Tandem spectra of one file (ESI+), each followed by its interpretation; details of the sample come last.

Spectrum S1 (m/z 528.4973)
511.4729 19 C32H63O4+
329.2696 15 C19H37O4+
311.2592 36
147.0655 26 C6H11O4+
129.0551 36 C6H9O3+
119.0862 21 C9H11+
114.1031 25
111.0445 30 C6H7O2+
101.0604 39 C5H9O2+
88.1128 39
85.1019 64 C6H13+
71.0863 100 C5H11+
59.0613 26
57.0708 76 C4H9+
Result: Ion formula C32H66NO4+; adduct and structure open. Estimated probability 0.95. Retention time: 136 s.

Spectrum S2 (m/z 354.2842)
354.2854 3 precursor
175.1331 7 C9H19O3+
163.1332 3
119.0707 3
107.0706 1
104.0791 2
103.0759 100 C5H11O2+
101.0967 3
89.0604 2
87.0447 11 C4H7O2+
83.0862 1
59.0500 21 C3H7O+
57.0708 2
55.0551 1
Result: Ion C17H40NO6+, likely [M+NH4]+ of C17H36O6; structure open. Estimated probability 0.95. Retention time: 137 s.
Possible structures for C17H36O6 [M+NH4]+ (probability): CCCCOCCOCCOCOCCOCCOCCCC 0.42; something else 0.58

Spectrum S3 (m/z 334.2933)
334.2953 100 precursor
286.2745 9 C17H36NO2+
243.2516 3
242.2481 28 C15H32NO+
200.2013 5 C12H26NO+
166.1076 2 C6H16NO4+
132.1020 5 C6H14NO2+
104.0712 3 C4H10NO2+
91.9337 2
88.0763 14 C4H10NO+
86.0607 3 C4H8NO+
74.0609 3 C3H8NO+
58.0659 4 C3H8N+
57.0708 2 C4H9+
Result: Ion C18H40NO4+, likely [M+H]+ of C18H39NO4; structure open. Estimated probability 0.92. Retention time: 138 s.
Possible structures for C18H39NO4 [M+H]+ (probability): CCCCCCCCCCCC[N+]([O-])(CCO)CCOCCO (in silico) 0.12; 3-[2,3-dihydroxypropyl(dodecyl)amino]propane-1,2-diol, CCCCCCCCCCCCN(CC(O)CO)CC(O)CO 0.11; something else 0.77

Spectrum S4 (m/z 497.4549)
437.1948 27
311.2575 15 C19H35O3+
297.2428 18 C18H33O3+
147.0655 34 C6H11O4+
129.0551 49 C6H9O3+
111.0447 40 C6H7O2+
102.1285 18
101.0603 44 C5H9O2+
99.1174 14 C7H15+
85.1020 64 C6H13+
83.0501 16 C5H7O+
71.0864 92 C5H11+
59.0614 12
57.0708 100 C4H9+
Result: Ion formula C31H61O4+; adduct and structure open. Estimated probability 0.99. Retention time: 141 s.

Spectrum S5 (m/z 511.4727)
494.2160 22
452.1690 23
451.1648 33
331.1312 21
311.2587 24 C19H35O3+
175.0160 22
147.0655 36 C6H11O4+
129.0550 35 C6H9O3+
111.0446 34 C6H7O2+
101.0604 36 C5H9O2+
85.1019 59 C6H13+
71.0864 100 C5H11+
59.0613 22
57.0708 76 C4H9+
Result: Ion formula C32H63O4+; adduct and structure open. Estimated probability 0.98. Retention time: 144 s.

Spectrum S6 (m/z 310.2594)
264.9545 5
246.9426 10
237.1124 3
209.1175 9
175.1329 6
131.1071 15 C7H15O2+
103.0759 100 C5H11O2+
101.0965 3
87.0448 10 C4H7O2+
75.0449 2
69.0706 2
59.0500 33 C3H7O+
57.0708 9 C4H9+
55.0551 3
Result: Ion C15H36NO5+, likely [M+NH4]+ of C15H32O5; structure open. Estimated probability 0.97. Retention time: 146 s.
Possible structures for C15H32O5 [M+NH4]+ (probability): CCCCOCCOCCOCOCCOCCCC (in silico) 0.19; something else 0.81

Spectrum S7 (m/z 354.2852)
354.2854 2 precursor
175.1331 7 C9H19O3+
163.1329 4
119.0707 3
104.0793 3
103.0759 100 C5H11O2+
101.0967 4
89.0604 3
87.0448 11 C4H7O2+
59.0500 21 C3H7O+
57.0708 2
55.0552 1
Result: Ion C17H40NO6+, likely [M+NH4]+ of C17H36O6; structure open. Estimated probability 0.95. Retention time: 146 s.
Possible structures for C17H36O6 [M+NH4]+ (probability): CCCCOCCOCCOCOCCOCCOCCCC 0.42; something else 0.58

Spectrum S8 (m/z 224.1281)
224.1284 100 precursor
183.0922 3
165.0549 43 C9H9O3+
160.0450 1
149.0236 5
121.0653 22 C8H9O+
119.0494 5 C8H7O+
102.1283 8
93.0706 42 C7H9+
91.9314 5
91.0549 7 C7H7+
79.0551 12 C6H7+
60.0817 8 C3H10N+
58.0660 14 C3H8N+
Result: Ion formula C12H18NO3+; adduct and structure open. Estimated probability 1.00. Retention time: 150 s.
Possible structures for C12H18NO3 [M]+ (probability): tyrosine betaine, C[N+](C)(C)C(Cc1ccc(O)cc1)C(=O)O 0.10; C[N+](C)(C)CC(OC(=O)O)c1ccccc1 (in silico) 0.05; something else 0.85

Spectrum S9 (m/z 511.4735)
311.2586 19 C19H35O3+
184.0734 8
147.0655 32 C6H11O4+
129.0549 37 C6H9O3+
113.1330 4 C8H17+
111.0446 25 C6H7O2+
101.0604 42 C5H9O2+
99.1174 8 C7H15+
91.9296 8
85.1019 64 C6H13+
73.0293 4 C3H5O2+
71.0863 100 C5H11+
59.0613 19
57.0708 80 C4H9+
Result: Ion formula C32H63O4+; adduct and structure open. Estimated probability 0.99. Retention time: 154 s.

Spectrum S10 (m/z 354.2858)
354.2850 2 precursor
175.1331 7 C9H19O3+
163.1330 3
119.0707 3
107.0707 1
104.0792 3
103.0759 100 C5H11O2+
101.0967 3
89.0604 2
87.0447 11 C4H7O2+
83.0863 1
59.0500 22 C3H7O+
57.0707 2
Result: Ion C17H40NO6+, likely [M+NH4]+ of C17H36O6; structure open. Estimated probability 0.95. Retention time: 155 s.
Possible structures for C17H36O6 [M+NH4]+ (probability): CCCCOCCOCCOCOCCOCCOCCCC 0.42; something else 0.58

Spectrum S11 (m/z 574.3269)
574.3275 62 precursor
556.3178 4
520.3378 2
316.7096 1
184.0737 100
125.0002 13
104.1076 79 C5H14NO+
91.9335 1
86.0972 26 C5H12N+
71.0738 1
60.0817 6 C3H10N+
59.0613 10
Result: Ion formula C26H54ClNO8P+; adduct and structure open. Estimated probability 0.90. Retention time: 155 s.
Possible structures for C26H54ClNO8P [M]+ (probability): CCCCCCCCC(O)C(Cl)CCCCCCCC(=O)OC(CO)CO[P+]([O-])(O)OCC[N+](C)(C)C 0.14; something else 0.86

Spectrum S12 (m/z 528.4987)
511.4735 20 C32H63O4+
329.2686 19 C19H37O4+
311.2583 36
147.0657 30 C6H11O4+
129.0550 47 C6H9O3+
113.1332 5 C8H17+
111.0447 32 C6H7O2+
101.0603 36 C5H9O2+
91.9327 13
88.1129 11
85.1019 65 C6H13+
71.0864 100 C5H11+
59.0613 25
57.0708 72 C4H9+
Result: Ion C32H66NO4+, likely [M+NH4]+ of C32H62O4; structure open. Estimated probability 0.99. Retention time: 155 s.
Possible structures for C32H62O4 [M+NH4]+ (probability): bis(11-methyldodecyl) hexanedioate, CC(C)CCCCCCCCCCOC(=O)CCCCC(=O)OCCCCCCCCCCC(C)C 0.23; ditridecyl hexanedioate, CCCCCCCCCCCCCOC(=O)CCCCC(=O)OCCCCCCCCCCCCC 0.06; bis(3-butylnonyl) hexanedioate, CCCCCCC(CCCC)CCOC(=O)CCCCC(=O)OCCC(CCCC)CCCCCC 0.05; something else 0.66

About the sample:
Species: Homo sapiens
Mass spectrometer: Q-Exactive
Preparation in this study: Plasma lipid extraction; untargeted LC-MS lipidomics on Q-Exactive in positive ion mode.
Clinical group: early-stage lung cancer
Method: positive mode LC-MS, Q-Exactive
Material: plasma
Data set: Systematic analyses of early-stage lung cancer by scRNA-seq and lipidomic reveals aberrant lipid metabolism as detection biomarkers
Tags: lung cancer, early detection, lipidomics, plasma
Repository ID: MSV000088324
